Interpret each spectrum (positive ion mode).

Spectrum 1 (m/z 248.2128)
109.0767 ... 1 (C6H9N2+)
110.0950 ... 2
120.0820 ... 1
132.0840 ... 1
134.0957 ... 4 (C9H12N+)
135.0945 ... 2
136.1110 ... 1
148.1001 ... 3 (C9H12N2+•)
149.1072 ... 3 (C9H13N2+ (loss of C6H13N))
151.1232 ... 31 (C9H15N2+ (loss of C6H11N))
152.1305 ... 1
161.1060 ... 2
162.1189 ... 4
163.1225 ... 13 (C10H15N2+ (loss of C5H11N))
164.1263 ... 2
176.1187 ... 2 (C10H14N3+ (loss of C5H12))
177.1268 ... 2
179.1550 ... 6 (C11H19N2+ (loss of C4H7N))
180.1617 ... 1
205.1326 ... 1
218.1771 ... 2
219.1848 ... 23 (C14H23N2+ (loss of CH3N))
220.1863 ... 5
231.1864 ... 2 (C15H23N2+ (loss of NH3))
246.2431 ... 3
248.2128 ... 100 (C15H26N3+ precursor)
-> Best ion formula, uncertain: C15H26N3+. Retention 293 s.

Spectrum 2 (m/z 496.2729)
105.0693 ... 27 (C8H9+)
107.0857 ... 13 (C8H11+)
119.0856 ... 16
121.1007 ... 13
126.0218 ... 100 (C2H8NO3S+)
131.0852 ... 21 (C10H11+)
143.0847 ... 18 (C11H11+)
145.1017 ... 18 (C11H13+)
147.1166 ... 13 (C11H15+)
157.1009 ... 55 (C12H13+)
159.1168 ... 19 (C12H15+)
173.1326 ... 14 (C13H17+)
197.1331 ... 11 (C15H17+)
199.1495 ... 26
201.1647 ... 14 (C15H21+)
208.0646 ... 41 (C7H14NO4S+)
209.1343 ... 17 (C13H21S+)
211.1487 ... 33 (C16H19+)
217.1592 ... 17
223.1501 ... 14 (C14H23S+)
225.1646 ... 14 (C17H21+)
227.1434 ... 20 (C16H19O+)
317.2286 ... 27 (C21H33S+)
335.2374 ... 75 (C24H31O+)
336.2418 ... 24
353.2471 ... 18 (C24H33O2+)
371.2578 ... 25
460.2531 ... 30 (C26H38NO4S+ (loss of 2 H2O))
-> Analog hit: taurohyocholic acid | CC(CCC(=O)NCCS(=O)(=O)O)C1CCC2C3C(O)C(O)C4CC(O)CCC4(C)C3CCC12C | [M+H-H2O]+ | delta -2.0157 | -H2. That gives C26H42NO6S+. Treat the relationship as a lead only. Retention 298 s.

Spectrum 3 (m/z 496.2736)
97.0645 ... 6 (C6H9O+)
126.0219 ... 39 (C2H8NO3S+)
133.1014 ... 7 (C10H13+)
145.1010 ... 8 (C11H13+)
147.1171 ... 7 (C11H15+)
157.1013 ... 11 (C12H13+)
159.1174 ... 14 (C12H15+)
163.1122 ... 6 (C11H15O+)
171.1172 ... 6 (C13H15+)
173.1325 ... 7 (C13H17+)
175.1123 ... 12 (C12H15O+)
177.1281 ... 15 (C12H17O+)
199.1490 ... 6 (C15H19+)
208.0640 ... 12 (C7H14NO4S+)
211.1490 ... 10 (C16H19+)
217.1585 ... 6 (C15H21O+)
229.1578 ... 7 (C16H21O+)
317.2278 ... 10
335.2377 ... 45 (C24H31O+)
336.2413 ... 11
353.2484 ... 55
354.2520 ... 14
371.2590 ... 100
372.2626 ... 28
460.2525 ... 13 (C26H38NO4S+ (loss of 2 H2O))
478.2618 ... 19 (C26H40NO5S+ (loss of H2O))
479.2668 ... 6
496.2727 ... 12 (C26H42NO6S+ precursor)
-> Best ion formula, uncertain: C26H42NO6S+. Class: Steroids and steroid derivatives. Retention 306 s.

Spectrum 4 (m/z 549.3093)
131.0709 ... 3
141.0914 ... 3
145.1003 ... 3
147.1165 ... 3
159.1032 ... 6
161.1317 ... 3
201.1642 ... 3
213.1639 ... 5 (C16H21+)
215.1799 ... 5 (C16H23+)
227.1795 ... 5 (C17H23+)
241.1963 ... 3
253.1957 ... 24 (C19H25+)
254.1998 ... 5
255.2107 ... 5 (C19H27+)
271.2057 ... 3
281.2276 ... 11 (C21H29+)
282.2307 ... 3
297.2578 ... 3
361.2900 ... 5 (C24H41S+)
379.3010 ... 12 (C24H43OS+)
380.3032 ... 3
397.3105 ... 41
398.3135 ... 13
415.3211 ... 100 (C24H47O3S+)
416.3246 ... 30
417.3285 ... 5
433.3318 ... 30 (C24H49O4S+)
434.3355 ... 9
-> Likely formula C27H48O9S ([M+H]+, ion C27H49O9S+). Class: Steroids and steroid derivatives. Retention 308 s.
Chance of each structure for C27H48O9S [M+H]+: 30% 5beta-scymnol sulfate, CC(CCC(O)C(CO)COS(=O)(=O)O)C1CCC2C3C(O)CC4CC(O)CCC4(C)C3CC(O)C12C | 70% none of these

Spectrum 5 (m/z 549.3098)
131.0699 ... 3
135.1172 ... 3
141.0906 ... 3
145.1007 ... 3
159.1035 ... 6
161.1328 ... 4
199.1480 ... 3
201.1649 ... 4
213.1638 ... 4
215.1788 ... 5 (C16H23+)
227.1803 ... 5 (C17H23+)
253.1957 ... 23 (C19H25+)
254.1997 ... 5
255.2107 ... 5 (C19H27+)
281.2274 ... 9 (C21H29+)
282.2305 ... 3
295.2423 ... 3
297.2588 ... 3
361.2920 ... 4 (C24H41S+)
379.3001 ... 11
380.3037 ... 3
397.3109 ... 42 (C24H45O2S+)
398.3142 ... 14
415.3212 ... 100 (C24H47O3S+)
416.3246 ... 29
417.3282 ... 5
433.3312 ... 25
434.3345 ... 8
-> Likely formula C27H48O9S ([M+H]+, ion C27H49O9S+). Class: Steroids and steroid derivatives. Retention 310 s.
Chance of each structure for C27H48O9S [M+H]+: 30% 5beta-scymnol sulfate, CC(CCC(O)C(CO)COS(=O)(=O)O)C1CCC2C3C(O)CC4CC(O)CCC4(C)C3CC(O)C12C | 70% none of these

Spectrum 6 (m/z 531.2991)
109.1008 ... 8 (C8H13+)
145.1011 ... 12 (C11H13+)
169.1018 ... 14 (C13H13+)
171.1167 ... 7 (C13H15+)
197.1329 ... 10 (C15H17+)
225.1643 ... 7 (C17H21+)
251.1802 ... 100 (C19H23+)
252.1838 ... 23
253.1953 ... 17 (C19H25+)
269.1909 ... 21 (C19H25O+)
271.2061 ... 14 (C19H27O+)
279.2117 ... 15 (C21H27+)
287.2015 ... 13
297.2222 ... 17
305.2268 ... 6
349.2902 ... 7
361.2897 ... 24 (C24H41S+)
362.2935 ... 8
367.3005 ... 7
379.3002 ... 76 (C24H43OS+)
380.3038 ... 24
385.3105 ... 8
397.3106 ... 64 (C24H45O2S+)
398.3146 ... 20
415.3215 ... 49 (C24H47O3S+)
416.3243 ... 15
433.3311 ... 13
459.2567 ... 7 (C27H39O4S+ (loss of H8O4))
-> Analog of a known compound (CC(CCCC(C)(O)COS(=O)(=O)O)C1CCC2C3C(O)CC4CC(O)CCC4(C)C3CC(O)C12C); mass difference -2.0157, -H2. Formula C27H46O8S, [M+H]+. The link is tentative. Retention 313 s.

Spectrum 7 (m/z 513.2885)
126.0208 ... 11
143.0865 ... 11
145.1012 ... 23 (C11H13+)
159.1173 ... 17 (C12H15+)
169.1013 ... 17 (C13H13+)
171.1192 ... 14 (C10H19S+)
197.1337 ... 13
201.1646 ... 15 (C15H21+)
211.1494 ... 12
225.1649 ... 14 (C17H21+)
251.1807 ... 100 (C19H23+)
252.1839 ... 24
253.1955 ... 19 (C19H25+)
269.1918 ... 33 (C16H29OS+)
271.2056 ... 20 (C19H27O+)
279.2124 ... 17 (C18H31S+)
287.2020 ... 19
297.2237 ... 18
337.2555 ... 10
361.2884 ... 36
379.3002 ... 86 (C24H43OS+)
380.3043 ... 22
385.3088 ... 11
397.3105 ... 92
398.3147 ... 31
415.3224 ... 57 (C27H43O3+ (loss of H2O4S))
416.3241 ... 15
433.3319 ... 19
-> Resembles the [M+H-H2O]+ spectrum of a known compound (CC(CCCC(C)(O)COS(=O)(=O)O)C1CCC2C3C(O)CC4CC(O)CCC4(C)C3CC(O)C12C, m/z 515.3037); the precursor differs by -H2. That gives C27H45O7S+. The scaffold is a hypothesis. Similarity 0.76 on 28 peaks. Retention 314 s.

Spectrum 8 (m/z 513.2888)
109.1010 ... 18 (C8H13+)
145.1016 ... 27 (C11H13+)
159.1175 ... 13 (C12H15+)
169.1014 ... 19 (C13H13+)
171.1179 ... 14
199.1491 ... 15 (C15H19+)
201.1655 ... 14
213.1647 ... 12 (C16H21+)
225.1643 ... 16 (C17H21+)
251.1800 ... 66 (C19H23+)
252.1845 ... 17
253.1957 ... 24 (C19H25+)
255.2130 ... 12 (C16H31S+)
269.1899 ... 21 (C19H25O+)
271.2068 ... 25 (C19H27O+)
279.2108 ... 16 (C21H27+)
287.2017 ... 14
297.2229 ... 20
361.2886 ... 19
379.3009 ... 70 (C24H43OS+)
380.3060 ... 22
381.3161 ... 18 (C24H45OS+)
397.3111 ... 100 (C24H45O2S+)
398.3139 ... 32
399.3242 ... 31
415.3223 ... 57 (C27H43O3+ (loss of H2O4S))
416.3247 ... 17
433.3317 ... 32
-> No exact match. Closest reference: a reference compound, CC(CCCC(C)(O)COS(=O)(=O)O)C1CCC2C3C(O)CC4CC(O)CCC4(C)C3CC(O)C12C ([M+H-H2O]+ 515.3037), shifted by -2.0157 (-H2). That gives C27H45O7S+. The scaffold is a hypothesis. Retention 315 s.

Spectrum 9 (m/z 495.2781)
126.0220 ... 16
145.1014 ... 28 (C11H13+)
147.1171 ... 11 (C11H15+)
149.1329 ... 12 (C11H17+)
159.1173 ... 9 (C12H15+)
161.1329 ... 7 (C12H17+)
163.1475 ... 5 (C12H19+)
185.1322 ... 6 (C14H17+)
187.1482 ... 6 (C14H19+)
199.1484 ... 12 (C15H19+)
201.1642 ... 9 (C15H21+)
213.1645 ... 12 (C16H21+)
215.1803 ... 16 (C16H23+)
227.1442 ... 10
227.1802 ... 8 (C17H23+)
241.1957 ... 7 (C18H25+)
245.1547 ... 11 (C16H21O2+)
309.2586 ... 100 (C23H33+)
310.2607 ... 17
319.2428 ... 13 (C24H31+)
337.2534 ... 41 (C24H33O+)
338.2562 ... 6
355.2636 ... 70 (C24H35O2+)
356.2668 ... 11
373.2739 ... 5 (C24H37O3+)
462.2681 ... 18
480.2778 ... 34
481.2795 ... 8
-> Ion formula C27H43O6S+; adduct and structure open. Another ion of the same compound would help confirm this. Retention 315 s.

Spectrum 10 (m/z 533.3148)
109.1008 ... 4 (C8H13+)
125.0963 ... 3
143.1066 ... 5
145.1011 ... 5 (C11H13+)
147.1168 ... 3 (C11H15+)
159.1173 ... 5 (C12H15+)
161.1324 ... 4 (C12H17+)
199.1488 ... 4 (C15H19+)
201.1645 ... 4 (C15H21+)
213.1642 ... 7 (C16H21+)
215.1798 ... 6 (C16H23+)
227.1800 ... 6 (C17H23+)
241.1961 ... 4 (C18H25+)
253.1959 ... 28 (C19H25+)
254.1994 ... 6
255.2109 ... 7 (C19H27+)
271.2066 ... 5
281.2269 ... 13 (C21H29+)
282.2315 ... 4
295.2429 ... 3
363.3058 ... 6 (C24H43S+)
381.3161 ... 49 (C24H45OS+)
382.3195 ... 16
399.3264 ... 100 (C24H47O2S+)
400.3300 ... 33
401.3322 ... 5
417.3370 ... 20 (C24H49O3S+)
418.3412 ... 7
-> Level 2: C27H48O8S | [M+H]+ | CC(CCCC(C)(O)COS(=O)(=O)O)C1CCC2C3C(O)CC4CC(O)CCC4(C)C3CC(O)C12C. Compound class: Lipids and lipid-like molecules > Steroids and steroid derivatives. Retention 324 s.

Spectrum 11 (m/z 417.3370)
109.1007 ... 23 (C8H13+)
119.0861 ... 22 (C9H11+)
133.1001 ... 27 (C10H13+)
135.1157 ... 24 (C10H15+)
145.1011 ... 35 (C11H13+)
147.1178 ... 33
149.1326 ... 20 (C11H17+)
157.1002 ... 19 (C12H13+)
159.1177 ... 38
161.1325 ... 35 (C12H17+)
171.1164 ... 35 (C13H15+)
173.1331 ... 39 (C13H17+)
185.1335 ... 19
199.1497 ... 28
201.1629 ... 24 (C15H21+)
213.1641 ... 37 (C16H21+)
215.1798 ... 21 (C16H23+)
227.1800 ... 31 (C17H23+)
253.1956 ... 65
254.1969 ... 23
255.2112 ... 28 (C19H27+)
271.2061 ... 44 (C19H27O+)
281.2261 ... 41
295.2389 ... 23
381.3152 ... 100 (C27H41O+ (loss of 2 H2O))
382.3186 ... 27
399.3254 ... 72 (C27H43O2+ (loss of H2O))
400.3333 ... 21 (C27H44O2+•)
-> Ion formula C27H45O3+; adduct and structure open. Class: Steroids and steroid derivatives. Retention 328 s.

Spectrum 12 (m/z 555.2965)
439.3193 ... 1
457.3291 ... 22 (C27H46NaO4+ (loss of H2O4S))
458.3322 ... 6
459.3353 ... 1
475.3398 ... 100 (C27H48NaO5+ (loss of SO3))
476.3431 ... 32
477.3453 ... 5
493.3501 ... 3
-> Likely formula C27H48O8S ([M+Na]+, ion C27H48NaO8S+). Class: Steroids and steroid derivatives. Retention 328 s.

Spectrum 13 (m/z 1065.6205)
143.1064 ... 3
253.1965 ... 2
381.3163 ... 10
382.3198 ... 3
399.3268 ... 88
400.3301 ... 26
401.3337 ... 4
417.3372 ... 100
418.3409 ... 30
419.3448 ... 4
435.3476 ... 18
436.3507 ... 6
453.3583 ... 22
454.3614 ... 7
464.2835 ... 2
479.2834 ... 12
480.2866 ... 3
497.2933 ... 24
498.2967 ... 8
499.2944 ... 2
515.3035 ... 5
533.3148 ... 4
887.6979 ... 2
905.7070 ... 9
906.7097 ... 5
907.7131 ... 2
985.6630 ... 5 (C54H97O13S+ (loss of SO3))
986.6667 ... 4
-> Ion formula C54H97O16S2+; adduct and structure open. Class: Steroids and steroid derivatives. Retention 331 s.
Chance of each structure for C27H48O8S [2M+H]+: 24% 5b-Cyprinol sulfate, CC(CCCC(CO)COS(=O)(=O)O)C1CCC2C3C(O)CC4CC(O)CCC4(C)C3CC(O)C12C | 7% CC(CCCC(CO)COS(=O)(=O)O)C1CCC2C3C(O)CC4CC(O)CCC4(C)C3C(O)CC12C | 3% CC(CCCC(C)(O)COS(=O)(=O)O)C1CCC2C3C(O)CC4CC(O)CCC4(C)C3CC(O)C12C | 66% none of these

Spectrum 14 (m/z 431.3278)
84.0802 ... 68 (C5H10N+)
85.0839 ... 5
91.0541 ... 10 (C7H7+)
93.0701 ... 9 (C7H9+)
95.0853 ... 8 (C7H11+)
105.0691 ... 14 (C8H9+)
107.0857 ... 5 (C8H11+)
109.0997 ... 6
117.0699 ... 9 (C9H9+)
119.0856 ... 11 (C9H11+)
121.1010 ... 5 (C9H13+)
128.0674 ... 4
129.0692 ... 5 (C10H9+)
129.1022 ... 64 (C6H13N2O+)
130.0864 ... 100 (C6H12NO2+)
131.0864 ... 17
133.1015 ... 8 (C10H13+)
145.1022 ... 8
147.1135 ... 56 (C6H15N2O2+)
148.1172 ... 6
157.1024 ... 5
158.0907 ... 5
159.1172 ... 8 (C12H15+)
161.1328 ... 6 (C12H17+)
173.1326 ... 5 (C13H17+)
185.1335 ... 7
201.1628 ... 7 (C15H21+)
431.3264 ... 37 (C26H43N2O3+ precursor)
-> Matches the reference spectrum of FA 20:5 amide of lysine: C26H42N2O3, ion [M+H]+. (N-acyl amide). Retention 345 s.

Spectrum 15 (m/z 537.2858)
104.1070 ... 1
159.1181 ... 1
184.0746 ... 4
375.2633 ... 1
381.3169 ... 1
382.3193 ... 2
400.3279 ... 2
421.3035 ... 2
439.3189 ... 13 (C27H44NaO3+ (loss of H2O4S))
440.3231 ... 3
455.3131 ... 3
456.3149 ... 2
457.3294 ... 100 (C27H46NaO4+ (loss of SO3))
458.3328 ... 31
459.3360 ... 6
475.3384 ... 1
-> Likely formula C27H46O7S ([M+Na]+, ion C27H46NaO7S+). Class: Steroids and steroid derivatives. Retention 348 s.

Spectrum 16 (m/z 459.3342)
91.0543 ... 3 (C7H7+)
93.0693 ... 4 (C7H9+)
95.0843 ... 3
105.0706 ... 3 (C8H9+)
107.0856 ... 2 (C8H11+)
112.0870 ... 9 (C5H10N3+)
114.1027 ... 3 (C5H12N3+)
115.0862 ... 6 (C5H11N2O+)
116.0705 ... 16 (C5H10NO2+)
117.0705 ... 3 (C9H9+)
119.0854 ... 5 (C9H11+)
130.0976 ... 5 (C5H12N3O+)
131.0859 ... 7 (C10H11+)
133.1007 ... 5 (C10H13+)
145.1013 ... 3 (C11H13+)
147.1174 ... 2 (C11H15+)
157.1064 ... 2
158.0928 ... 30 (C6H12N3O2+)
159.0966 ... 2
159.1166 ... 3 (C12H15+)
173.1323 ... 2 (C13H17+)
175.1194 ... 37 (C6H15N4O2+)
176.1201 ... 3
201.1659 ... 2
400.2868 ... 10
401.2908 ... 3
442.3073 ... 5 (C26H40N3O3+ (loss of NH3))
459.3336 ... 100 (C26H43N4O3+ precursor)
-> Likely formula C26H42N4O3 ([M+H]+, ion C26H43N4O3+). Class: Carboxylic acids and derivatives. Retention 349 s.

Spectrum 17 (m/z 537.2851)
104.1070 ... 2
126.0209 ... 2
142.9376 ... 3
146.9800 ... 2
147.0783 ... 2
174.1389 ... 2
175.1496 ... 2
184.0748 ... 9
215.1810 ... 3
231.2084 ... 2
254.1952 ... 2
266.2013 ... 2
367.3023 ... 2
395.2992 ... 5
396.2983 ... 3
399.3275 ... 5
400.3277 ... 4
421.3058 ... 3
439.3201 ... 25 (C27H44NaO3+ (loss of H2O4S))
440.3185 ... 4
441.3288 ... 2
457.3300 ... 100 (C27H46NaO4+ (loss of SO3))
458.3340 ... 34
459.3371 ... 7
475.3403 ... 3
476.3462 ... 3
502.2931 ... 6
520.3060 ... 3
-> Likely formula C27H46O7S ([M+Na]+, ion C27H46NaO7S+). Class: Steroids and steroid derivatives. Retention 352 s.

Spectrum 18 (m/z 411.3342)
81.0712 ... 3
84.0799 ... 21 (C5H10N+)
95.0844 ... 7 (C7H11+)
107.0850 ... 3 (C8H11+)
109.1003 ... 4 (C8H13+)
112.0854 ... 6
114.1032 ... 5 (C5H12N3+)
115.0894 ... 4
116.0697 ... 17 (C5H10NO2+)
119.0853 ... 2 (C9H11+)
129.1017 ... 17 (C6H13N2O+)
130.0878 ... 26
133.1004 ... 3 (C10H13+)
137.1314 ... 2 (C10H17+)
147.1127 ... 16 (C6H15N2O2+)
158.0927 ... 40 (C6H12N3O2+)
159.0975 ... 4
175.1190 ... 41 (C6H15N4O2+)
308.2983 ... 2
352.2893 ... 19
353.2923 ... 9
394.3055 ... 8 (C22H40N3O3+ (loss of NH3))
395.3175 ... 3
409.2219 ... 2
409.3464 ... 13
411.3343 ... 100 (C22H43N4O3+ precursor)
-> Likely formula C22H42N4O3 ([M+H]+, ion C22H43N4O3+). Class: Carboxylic acids and derivatives. Retention 354 s.

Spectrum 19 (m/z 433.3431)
84.0800 ... 77 (C5H10N+)
91.0524 ... 12
93.0680 ... 8
105.0701 ... 10 (C8H9+)
107.0843 ... 4
109.1008 ... 5 (C8H13+)
117.0698 ... 6 (C9H9+)
119.0857 ... 11 (C9H11+)
121.1026 ... 5
129.1024 ... 61 (C6H13N2O+)
130.0860 ... 100 (C6H12NO2+)
131.0873 ... 13
133.1012 ... 12 (C10H13+)
145.1006 ... 10 (C11H13+)
147.1137 ... 48
148.1154 ... 4
157.1024 ... 4
158.0951 ... 6
159.1176 ... 5 (C12H15+)
161.1333 ... 5
171.1165 ... 5 (C13H15+)
173.1333 ... 4
175.1171 ... 7
203.1790 ... 8 (C15H23+)
413.3029 ... 5
431.2017 ... 22
431.3264 ... 6
433.3430 ... 31 (C26H45N2O3+ precursor)
-> [M+H]+ of FA 20:4 amide of lysine, C26H44N2O3. Retention 355 s.

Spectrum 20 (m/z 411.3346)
81.0689 ... 4 (C6H9+)
84.0796 ... 17
95.0855 ... 3 (C7H11+)
112.0865 ... 8 (C5H10N3+)
115.0887 ... 8
116.0698 ... 10 (C5H10NO2+)
129.1025 ... 15 (C6H13N2O+)
130.0856 ... 22 (C6H12NO2+)
133.1001 ... 3 (C10H13+)
135.1144 ... 4
137.0613 ... 3
141.0666 ... 4 (C6H9N2O2+)
147.1134 ... 10 (C6H15N2O2+)
158.0926 ... 37 (C6H12N3O2+)
159.0965 ... 6
175.1190 ... 35 (C6H15N4O2+)
199.0252 ... 8
254.2500 ... 3
308.3000 ... 4
351.3014 ... 3 (C21H39N2O2+ (loss of CH4N2O))
352.2864 ... 22
353.2912 ... 6
394.3086 ... 12
395.3122 ... 7 (C22H41N3O3+•)
409.2159 ... 4
409.2510 ... 4
409.3431 ... 7
411.3341 ... 100 (C22H43N4O3+ precursor)
-> Likely formula C22H42N4O3 ([M+H]+, ion C22H43N4O3+). Class: Carboxylic acids and derivatives. Retention 356 s.

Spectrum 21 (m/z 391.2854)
95.0851 ... 12 (C7H11+)
105.0695 ... 13 (C8H9+)
107.0852 ... 14 (C8H11+)
109.1008 ... 12 (C8H13+)
119.0854 ... 16 (C9H11+)
121.1012 ... 13 (C9H13+)
131.0857 ... 13 (C10H11+)
133.1014 ... 18 (C10H13+)
135.1167 ... 13 (C10H15+)
145.1013 ... 24 (C11H13+)
147.1171 ... 26 (C11H15+)
157.1014 ... 11 (C12H13+)
159.1172 ... 38 (C12H15+)
161.1326 ... 19 (C12H17+)
165.1274 ... 12 (C11H17O+)
173.1329 ... 23 (C13H17+)
185.1329 ... 15 (C14H17+)
199.1489 ... 27 (C15H19+)
213.1644 ... 22 (C16H21+)
227.1434 ... 14
227.1806 ... 11
241.1596 ... 13
247.1699 ... 11 (C16H23O2+)
319.2427 ... 23 (C24H31+ (loss of H8O4))
337.2536 ... 65 (C24H33O+ (loss of 3 H2O))
338.2570 ... 17
355.2640 ... 100 (C24H35O2+ (loss of 2 H2O))
356.2679 ... 24
-> Likely formula C24H38O4 ([M+H]+, ion C24H39O4+). Class: Steroids and steroid derivatives. Retention 362 s.
Chance of each structure: 16% CC(CCC(=O)O)C1CCC2C3CC(=O)C4CC(O)CCC4(C)C3CCC12C as [M+H]+ | 6% 3beta,7beta-Dihydroxychol-5-en-24-oic Acid, CC(CCC(=O)O)C1CCC2C3C(O)C=C4CC(O)CCC4(C)C3CCC12C as [M+H]+ | 4% Muricholic acid, CC(CCC(=O)O)C1CCC2C3C(O)C(O)C4CC(O)CCC4(C)C3CCC12C as [M+H-H2O]+ | 4% 12alpha-hydroxy-3-oxo-5beta-cholan-24-oate, CC(CCC(=O)O)C1CCC2C3CCC4CC(=O)CCC4(C)C3CC(O)C12C as [M+H]+ | 70% none of these

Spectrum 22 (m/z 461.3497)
84.0799 ... 7
91.0534 ... 3 (C7H7+)
93.0697 ... 3 (C7H9+)
95.0850 ... 3 (C7H11+)
105.0685 ... 3
112.0864 ... 7 (C5H10N3+)
114.1028 ... 3 (C5H12N3+)
115.0869 ... 5 (C5H11N2O+)
116.0703 ... 14 (C5H10NO2+)
117.0706 ... 3 (C9H9+)
119.0856 ... 4 (C9H11+)
121.1012 ... 3 (C9H13+)
129.1017 ... 7
130.0896 ... 9
131.0869 ... 4
133.1004 ... 6 (C10H13+)
147.1148 ... 7
158.0927 ... 27 (C6H12N3O2+)
171.1168 ... 2 (C13H15+)
175.1193 ... 36 (C6H15N4O2+)
175.1480 ... 2 (C13H19+)
176.1228 ... 3
203.1799 ... 3 (C15H23+)
402.3006 ... 9 (C25H40NO3+ (loss of CH5N3))
403.3069 ... 3
444.3232 ... 6 (C26H42N3O3+ (loss of NH3))
459.3541 ... 4
461.3483 ... 100 (C26H45N4O3+ precursor)
-> [M+H]+ of FA 20:4 amide of arginine, C26H44N4O3; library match, given at the level the spectrum supports. Class: N-acyl amide. Retention 362 s.

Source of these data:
Species: Kyphosus hawaiiensis
MS platform: maXis
Preparation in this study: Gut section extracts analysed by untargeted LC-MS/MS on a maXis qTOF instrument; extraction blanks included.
Treatment: Gracilaria diet
Setting: farmed
Material: gut (foregut or midgut)
Study: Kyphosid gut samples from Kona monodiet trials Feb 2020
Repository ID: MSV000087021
